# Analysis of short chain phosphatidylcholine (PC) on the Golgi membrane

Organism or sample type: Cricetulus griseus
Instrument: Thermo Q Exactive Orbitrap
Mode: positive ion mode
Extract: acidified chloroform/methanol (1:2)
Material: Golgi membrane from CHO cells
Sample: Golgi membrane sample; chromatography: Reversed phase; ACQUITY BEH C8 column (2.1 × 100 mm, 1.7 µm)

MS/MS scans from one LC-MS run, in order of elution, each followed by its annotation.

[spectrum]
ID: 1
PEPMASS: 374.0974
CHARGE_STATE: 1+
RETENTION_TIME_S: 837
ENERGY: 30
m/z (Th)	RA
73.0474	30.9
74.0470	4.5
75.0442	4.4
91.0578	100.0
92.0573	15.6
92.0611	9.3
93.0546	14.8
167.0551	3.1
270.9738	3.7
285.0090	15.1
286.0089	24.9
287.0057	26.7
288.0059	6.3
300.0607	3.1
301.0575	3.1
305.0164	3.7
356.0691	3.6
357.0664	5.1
No confident match or formula.

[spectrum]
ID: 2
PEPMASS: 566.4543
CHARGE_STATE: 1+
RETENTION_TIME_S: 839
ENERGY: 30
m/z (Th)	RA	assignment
57.0707	2.4
60.0816	2.5
71.0862	1.8
75.0447	1.6
86.0969	8.6	C5H12N+
89.0601	2.2
104.1072	100.0	C5H14NO+
105.1106	5.0
123.1169	3.8
124.9997	4.0
184.0731	15.9	C5H15NO4P+
202.1074	1.7
277.1767	9.9
311.2943	2.1
327.1591	3.3
368.3513	6.8
509.2310	1.6
566.4525	5.4	C30H65NO6P+ precursor
C30H65NO6P+; most likely C30H64NO6P as [M+H]+. No structure assigned. Confidence 0.91.

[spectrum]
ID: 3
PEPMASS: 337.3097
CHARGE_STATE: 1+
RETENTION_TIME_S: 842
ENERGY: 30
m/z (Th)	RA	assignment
57.0707	100.0	C4H9+
69.0706	75.1	C5H9+
71.0862	72.4	C5H11+
81.0704	49.4	C6H9+
83.0860	84.1	C6H11+
85.1017	33.8	C6H13+
95.0859	71.0	C7H11+
97.1015	67.4	C7H13+
109.1014	83.1	C8H13+
111.1171	44.8	C8H15+
113.0599	17.2	C6H9O2+
121.1012	25.5	C9H13+
123.1169	57.0
125.1325	18.8	C9H17+
135.1167	21.7	C10H15+
137.1325	23.0	C10H17+
151.1478	17.4	C11H19+
337.3090	23.2	C22H41O2+ precursor
Composition C22H41O2+; not identified further. Confidence 1.00.

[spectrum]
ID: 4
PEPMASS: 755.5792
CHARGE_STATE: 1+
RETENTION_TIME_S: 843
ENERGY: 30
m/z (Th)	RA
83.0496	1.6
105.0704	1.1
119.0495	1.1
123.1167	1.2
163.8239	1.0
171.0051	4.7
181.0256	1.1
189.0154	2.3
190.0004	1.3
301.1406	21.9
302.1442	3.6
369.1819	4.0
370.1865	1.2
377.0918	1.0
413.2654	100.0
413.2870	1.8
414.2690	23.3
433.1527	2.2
Not annotated.

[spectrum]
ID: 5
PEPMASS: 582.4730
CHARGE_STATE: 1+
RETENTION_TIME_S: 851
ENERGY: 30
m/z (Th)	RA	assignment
57.0707	3.3
62.0608	3.7
81.0705	9.6	C6H9+
95.0859	3.2
102.0917	12.2	C5H12NO+
115.0392	5.8	C5H7O3+
123.1169	37.0
124.1202	3.2
133.0493	2.8
311.2939	19.8	C20H39O2+
312.2962	4.0
328.3203	2.6
340.3201	2.1
368.3517	100.0	C23H46NO2+
369.3551	25.0
382.3678	5.9	C24H48NO2+
394.3680	5.7	C25H48NO2+
582.4716	4.1	C34H64NO6+ precursor
Composition C34H64NO6+; not identified further. Confidence 0.93.

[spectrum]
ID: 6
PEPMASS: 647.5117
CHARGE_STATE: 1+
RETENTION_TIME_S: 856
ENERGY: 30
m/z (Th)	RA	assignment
60.0815	1.2
69.0705	1.9
81.0705	1.2
86.0968	5.9	C5H12N+
95.0858	1.1
104.1072	1.3
109.1013	1.2
115.0752	2.9
123.1167	1.3
124.9998	1.9
184.0731	100.0	C5H15NO4P+
185.0763	5.0
291.1713	1.2
sphingomyelin; SM 30:1;O2; C35H71N2O6P; [M+H]+.

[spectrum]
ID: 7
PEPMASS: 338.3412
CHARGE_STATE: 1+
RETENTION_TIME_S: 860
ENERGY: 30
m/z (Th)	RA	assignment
55.0551	18.0	C4H7+
57.0707	100.0	C4H9+
67.0550	18.5	C5H7+
69.0706	74.9	C5H9+
71.0498	19.5	C4H7O+
71.0862	72.4	C5H11+
81.0704	49.2	C6H9+
83.0860	82.0	C6H11+
85.1016	49.1	C6H13+
95.0858	64.4	C7H11+
97.1015	72.2	C7H13+
109.1013	60.2	C8H13+
111.1170	44.7	C8H15+
121.1012	23.4	C9H13+
123.1168	37.9
135.1167	21.8	C10H15+
137.1323	21.2	C10H17+
309.3144	39.8
Composition C22H44NO+; not identified further. Confidence 1.00.

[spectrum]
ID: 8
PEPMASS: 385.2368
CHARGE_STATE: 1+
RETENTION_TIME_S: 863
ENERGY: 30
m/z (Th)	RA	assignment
57.0707	58.7	C4H9+
69.0706	15.2	C5H9+
71.0862	14.9	C5H11+
81.0704	22.0	C6H9+
83.0861	15.5	C6H11+
95.0859	17.5	C7H11+
102.0552	25.2
105.0701	45.3	C8H9+
109.1014	15.5	C8H13+
119.0492	12.9	C8H7O+
123.1168	11.9
273.1205	11.7
283.1687	28.1	C19H23O2+
324.3257	11.2
339.2312	100.0	C23H31O2+ (CH2O2 lost)
340.2346	28.5
341.2107	10.9	C22H29O3+ (C2H4O lost)
385.2391	22.6	C24H33O4+ precursor
Composition C24H33O4+; not identified further. Confidence 0.92.

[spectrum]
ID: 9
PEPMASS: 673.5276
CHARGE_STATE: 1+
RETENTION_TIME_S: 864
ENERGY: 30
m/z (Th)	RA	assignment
57.0706	1.4
60.0815	1.1
81.0704	1.1
83.0860	1.1
86.0969	5.4	C5H12N+
97.1014	1.2
104.1072	1.2
109.1013	1.2
123.1169	1.3
124.9998	1.7
125.0960	1.8
184.0731	100.0	C5H15NO4P+
185.0764	4.6
189.1118	3.5
227.1275	2.3
361.2793	1.1
483.3662	1.1
Fragments are those of a sphingomyelin. Mass fits SM 32:2;O2, C37H73N2O6P, as [M+H]+.

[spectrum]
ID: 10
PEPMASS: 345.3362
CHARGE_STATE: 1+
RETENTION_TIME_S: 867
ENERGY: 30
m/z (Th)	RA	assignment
57.0343	96.9	C3H5O+
57.0707	70.3	C4H9+
69.0706	8.1	C5H9+
71.0862	50.0	C5H11+
75.0447	100.0	C3H7O2+
81.0704	10.2	C6H9+
83.0860	13.2	C6H11+
85.1016	39.7	C6H13+
93.0550	54.2	C3H9O3+
95.0859	11.2	C7H11+
97.1014	8.4	C7H13+
102.0915	6.0
109.1013	9.1	C8H13+
121.1012	6.1	C9H13+
123.1168	21.0
130.0860	6.8
202.1072	6.7
261.1844	6.5
C21H44O3, seen as [M+H]+: MG O-18:0.

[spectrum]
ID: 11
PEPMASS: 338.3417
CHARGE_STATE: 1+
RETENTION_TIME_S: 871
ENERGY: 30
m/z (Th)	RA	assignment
57.0707	83.0	C4H9+
69.0706	79.6	C5H9+
71.0862	62.5	C5H11+
81.0704	50.0	C6H9+
83.0861	99.7	C6H11+
85.1017	39.6	C6H13+
95.0859	59.8	C7H11+
97.1015	100.0	C7H13+
100.0760	24.3	C5H10NO+
109.1014	52.8	C8H13+
111.1170	58.2	C8H15+
114.0915	31.4	C6H12NO+
121.1012	31.4	C9H13+
123.1169	30.7
135.1167	42.4	C10H15+
149.1323	29.7	C11H17+
303.3040	26.2
338.3410	31.4	C22H44NO+ precursor
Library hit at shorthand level: FA 22:1 amide | C22H43NO | [M+H]+.

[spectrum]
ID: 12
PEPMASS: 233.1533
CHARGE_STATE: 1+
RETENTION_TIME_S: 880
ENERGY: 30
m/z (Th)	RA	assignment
57.0707	2.7	C4H9+
69.0705	0.9	C5H9+
95.0858	0.9	C7H11+
97.0651	1.0	C6H9O+
109.1013	1.2	C8H13+
121.1011	0.9	C9H13+
123.1165	0.8
135.1166	0.8	C10H15+ (C5H6O2 lost)
149.1322	0.8	C11H17+ (C4H4O2 lost)
233.1531	100.0	C15H21O2+ precursor
Composition C15H21O2+; not identified further. Confidence 0.98.

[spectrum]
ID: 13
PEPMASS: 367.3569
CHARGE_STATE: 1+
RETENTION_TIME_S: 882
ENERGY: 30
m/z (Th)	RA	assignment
57.0707	100.0	C4H9+
69.0705	26.5	C5H9+
71.0862	22.2	C5H11+
81.0704	13.9	C6H9+
83.0860	20.1	C6H11+
85.1016	14.4	C6H13+
86.0605	11.5
95.0858	19.4	C7H11+
97.1015	16.2	C7H13+
109.1013	26.5	C8H13+
111.1170	14.1	C8H15+
123.1167	26.2
255.1008	17.8
293.1526	10.2
311.1633	35.8
339.2308	13.6
349.2152	23.9
353.2101	22.1
C24H47O2+; most likely C24H46O2 as [M+H]+. No structure assigned. Confidence 0.92.

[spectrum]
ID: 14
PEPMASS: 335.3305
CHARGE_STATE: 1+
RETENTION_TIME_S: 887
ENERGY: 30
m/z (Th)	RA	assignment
57.0707	100.0	C4H9+
69.0706	77.5	C5H9+
71.0862	77.4	C5H11+
81.0705	28.9	C6H9+
83.0860	67.0	C6H11+
85.1016	60.4	C6H13+
95.0859	52.9	C7H11+
97.1015	40.3	C7H13+
107.0857	22.8	C8H11+
109.1014	89.8	C8H13+
111.1169	47.9	C8H15+
121.1012	38.8	C9H13+
123.1168	84.5
125.0960	20.5	C8H13O+
137.1323	28.0	C10H17+
149.1323	39.4	C11H17+
167.1428	35.6	C11H19O+
335.3300	27.4	C23H43O+ precursor
Composition C23H43O+; not identified further. Confidence 0.96.

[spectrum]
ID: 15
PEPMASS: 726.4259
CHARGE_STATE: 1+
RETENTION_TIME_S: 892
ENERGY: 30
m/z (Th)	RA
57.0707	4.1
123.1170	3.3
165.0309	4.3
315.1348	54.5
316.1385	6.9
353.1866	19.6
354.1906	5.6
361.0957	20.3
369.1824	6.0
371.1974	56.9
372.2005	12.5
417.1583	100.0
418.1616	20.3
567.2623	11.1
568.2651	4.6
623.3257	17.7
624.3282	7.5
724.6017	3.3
Unknown.

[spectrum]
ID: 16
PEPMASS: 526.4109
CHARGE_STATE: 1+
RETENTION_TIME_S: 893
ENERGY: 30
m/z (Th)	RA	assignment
57.0707	40.6	C4H9+
69.0705	9.1	C5H9+
71.0862	27.9	C5H11+
81.0704	16.0	C6H9+
83.0860	19.7	C6H11+
85.1016	20.7	C6H13+
95.0859	33.4	C7H11+
97.1015	14.1	C7H13+
109.1014	23.1	C8H13+
123.1169	21.3
153.0908	9.8	C9H13O2+
169.0857	34.5	C9H13O3+
197.0806	23.3	C10H13O4+
202.1073	6.9	C9H16NO4+
225.1481	40.9	C13H21O3+
239.2363	11.3
271.1535	100.0	C14H23O5+
272.1565	14.2
C30H56NO6+; most likely C30H52O6 as [M+NH4]+. No structure assigned. Confidence 0.96.

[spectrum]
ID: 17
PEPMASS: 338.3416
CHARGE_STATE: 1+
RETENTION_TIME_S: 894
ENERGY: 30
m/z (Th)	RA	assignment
55.0550	18.5	C4H7+
57.0707	72.4	C4H9+
69.0706	100.0	C5H9+
71.0862	64.1	C5H11+
81.0704	36.9	C6H9+
83.0860	77.6	C6H11+
85.1016	35.7	C6H13+
95.0859	49.8	C7H11+
97.1015	58.9	C7H13+
107.0857	14.8	C8H11+
109.1013	49.7	C8H13+
111.1169	45.2	C8H15+
121.1012	21.2	C9H13+
123.1168	25.6
135.1166	22.9	C10H15+
137.1323	15.7	C10H17+
149.1323	17.7	C11H17+
338.3407	30.9	C22H44NO+ precursor
[M+H]+ of FA 22:1 amide, C22H43NO. Confidence 0.92.

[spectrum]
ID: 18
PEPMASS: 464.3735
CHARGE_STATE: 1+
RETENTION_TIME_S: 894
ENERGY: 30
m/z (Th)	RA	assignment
57.0707	69.4	C4H9+
69.0705	35.9	C5H9+
71.0862	100.0	C5H11+
81.0704	23.6	C6H9+
83.0860	30.1	C6H11+
85.1016	71.0	C6H13+
95.0858	37.5	C7H11+
97.1015	37.1	C7H13+
107.0856	10.4	C8H11+
109.1014	56.0	C8H13+
111.1170	36.1	C8H15+
121.1012	11.2	C9H13+
123.0803	10.9	C8H11O+
123.1168	46.4
135.1167	12.6	C10H15+
137.1324	19.3	C10H17+
149.0233	27.0	C8H5O3+
151.1481	28.0	C11H19+
Composition C28H50NO4+; not identified further. Confidence 1.00.

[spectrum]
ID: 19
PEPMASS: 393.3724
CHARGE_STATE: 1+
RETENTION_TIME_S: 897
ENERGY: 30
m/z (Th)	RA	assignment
55.0551	2.4
57.0707	13.4	C4H9+
67.0549	15.9	C5H7+
69.0706	9.5	C5H9+
71.0862	10.3	C5H11+
81.0704	9.5	C6H9+
83.0860	8.8	C6H11+
85.1017	6.3	C6H13+
95.0859	10.4	C7H11+
97.1015	6.7	C7H13+
109.1013	100.0	C8H13+
110.1046	7.6
111.1170	5.5	C8H15+
121.1012	2.2
123.1168	8.4
137.1323	3.9
149.0232	6.8
151.1481	2.9
Composition C26H49O2+; not identified further. Confidence 0.91.

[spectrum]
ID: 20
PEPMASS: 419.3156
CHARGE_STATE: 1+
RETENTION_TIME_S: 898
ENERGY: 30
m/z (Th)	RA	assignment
57.0707	49.4	C4H9+
58.0740	2.0
69.0706	1.4
71.0862	100.0	C5H11+
72.0895	5.4
85.1016	56.1	C6H13+
86.1050	3.8
95.0858	1.1
97.1014	1.2
109.1013	1.4
127.1481	1.7
149.0231	52.5	C8H5O3+
150.0265	4.2
167.0336	3.5
C26H43O4+ fits the precursor and fragments; [M+H]+ of C26H42O4. Structure not assigned.

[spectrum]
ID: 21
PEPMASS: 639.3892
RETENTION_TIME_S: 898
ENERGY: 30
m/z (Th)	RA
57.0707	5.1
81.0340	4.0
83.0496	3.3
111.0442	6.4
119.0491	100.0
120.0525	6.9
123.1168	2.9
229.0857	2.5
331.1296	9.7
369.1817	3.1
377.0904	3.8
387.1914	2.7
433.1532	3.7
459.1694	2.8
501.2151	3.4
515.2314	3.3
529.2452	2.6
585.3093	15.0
Unknown.

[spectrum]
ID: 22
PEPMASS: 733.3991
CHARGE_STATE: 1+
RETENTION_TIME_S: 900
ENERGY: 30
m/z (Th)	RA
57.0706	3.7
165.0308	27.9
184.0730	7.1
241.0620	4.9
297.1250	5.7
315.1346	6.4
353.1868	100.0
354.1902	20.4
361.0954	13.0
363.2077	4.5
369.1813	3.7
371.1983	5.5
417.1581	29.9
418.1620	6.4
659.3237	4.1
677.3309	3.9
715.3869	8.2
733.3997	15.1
No annotation.

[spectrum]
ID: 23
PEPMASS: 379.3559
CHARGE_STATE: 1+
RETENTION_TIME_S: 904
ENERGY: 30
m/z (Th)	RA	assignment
57.0707	100.0	C4H9+
69.0706	64.7	C5H9+
71.0862	53.4	C5H11+
81.0704	31.4	C6H9+
83.0860	46.6	C6H11+
85.0652	15.9	C5H9O+
85.1017	30.0	C6H13+
95.0859	64.6	C7H11+
97.1015	50.7	C7H13+
109.1014	57.2	C8H13+
111.1169	35.7	C8H15+
120.0576	15.8
123.1168	46.6
125.1324	15.9	C9H17+
135.1166	16.7	C10H15+
137.1323	21.2	C10H17+
151.1479	18.7	C11H19+
325.1792	23.7
Composition C25H47O2+; not identified further. Confidence 0.92.

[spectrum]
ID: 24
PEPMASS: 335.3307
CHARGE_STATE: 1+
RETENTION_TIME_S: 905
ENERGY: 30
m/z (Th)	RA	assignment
55.0550	22.0	C4H7+
57.0707	80.0	C4H9+
69.0706	100.0	C5H9+
71.0862	66.3	C5H11+
81.0704	55.5	C6H9+
83.0860	63.9	C6H11+
85.0652	18.6	C5H9O+
85.1017	45.3	C6H13+
95.0858	78.3	C7H11+
97.1015	59.0	C7H13+
107.0857	21.7	C8H11+
109.1013	97.8	C8H13+
111.1168	45.6	C8H15+
121.1012	24.5	C9H13+
123.1169	71.3
125.1325	20.1	C9H17+
137.1323	29.0	C10H17+
335.3300	48.0	C23H43O+ precursor
Composition C23H43O+; not identified further. Confidence 0.96.

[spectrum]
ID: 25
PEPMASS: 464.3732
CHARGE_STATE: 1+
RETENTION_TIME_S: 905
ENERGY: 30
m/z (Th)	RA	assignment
57.0707	68.0	C4H9+
69.0706	19.3	C5H9+
71.0862	100.0	C5H11+
81.0704	9.2	C6H9+
83.0860	16.3	C6H11+
85.1017	56.1	C6H13+
95.0859	20.8	C7H11+
97.1015	12.4	C7H13+
109.1013	26.0	C8H13+
111.1169	12.9	C8H15+
121.1012	6.3	C9H13+
123.1169	18.9
125.1327	5.6	C9H17+
135.1167	6.8	C10H15+
137.1323	17.7	C10H17+
149.0231	53.1	C8H5O3+
151.1481	7.0	C11H19+
353.1743	6.3
Composition C28H50NO4+; not identified further. Confidence 1.00.

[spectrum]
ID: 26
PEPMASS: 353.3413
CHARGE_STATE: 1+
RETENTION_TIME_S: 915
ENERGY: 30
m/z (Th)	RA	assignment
55.0551	9.1	C4H7+
57.0707	69.9	C4H9+
69.0706	100.0	C5H9+
71.0862	34.4	C5H11+
81.0704	19.3	C6H9+
83.0860	32.0	C6H11+
84.0813	8.8
85.1017	24.9	C6H13+
91.0578	40.6
95.0859	25.3	C7H11+
97.1015	28.1	C7H13+
109.1014	29.1	C8H13+
111.1170	23.7	C8H15+
123.1169	32.5
137.1324	9.3	C10H17+
283.1686	9.2
285.0092	20.1
298.1921	34.1
Composition C23H45O2+; not identified further. Confidence 0.99.

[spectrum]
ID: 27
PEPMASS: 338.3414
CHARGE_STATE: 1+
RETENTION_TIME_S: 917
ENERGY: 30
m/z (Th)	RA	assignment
55.0551	25.2	C4H7+
57.0707	100.0	C4H9+
67.0550	14.2	C5H7+
69.0706	77.8	C5H9+
71.0862	76.8	C5H11+
81.0704	39.4	C6H9+
83.0497	14.8	C5H7O+
83.0860	74.1	C6H11+
85.1017	49.0	C6H13+
95.0859	48.9	C7H11+
97.1015	78.5	C7H13+
109.1014	43.8	C8H13+
111.1170	45.1	C8H15+
121.1013	11.8	C9H13+
123.1169	25.4
125.1324	14.0	C9H17+
135.1166	15.2	C10H15+
149.1322	12.5	C11H17+
Composition C22H44NO+; not identified further. Likely class: Fatty Acyls. Confidence 1.00.

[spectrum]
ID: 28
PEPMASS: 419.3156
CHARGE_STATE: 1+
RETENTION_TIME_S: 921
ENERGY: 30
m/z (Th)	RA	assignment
57.0707	35.2	C4H9+
58.0741	1.5
69.0706	2.0
71.0862	62.4	C5H11+
72.0896	3.2
81.0704	1.2
83.0861	1.5
85.1017	35.5	C6H13+
86.1051	2.4
95.0858	1.7
109.1014	2.8
123.1169	2.1
127.1481	1.4
149.0232	100.0	C8H5O3+
150.0265	9.2
167.0337	3.9
Formula C26H42O4 ([M+H]+), rings plus double bonds: 6. No structure assigned.

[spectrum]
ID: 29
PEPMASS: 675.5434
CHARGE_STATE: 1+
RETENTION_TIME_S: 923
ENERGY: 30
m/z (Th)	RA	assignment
86.0969	4.6	C5H12N+
123.1167	2.1
124.1122	4.4	C8H14N+
124.9997	1.9
165.0310	1.4
184.0731	100.0	C5H15NO4P+
185.0763	5.7
333.2184	2.1
340.3204	2.5
353.1873	6.2
621.3114	3.2
sphingomyelin; SM 32:1;O2; C37H75N2O6P; [M+H]+. Only the total of carbons and double bonds is known.
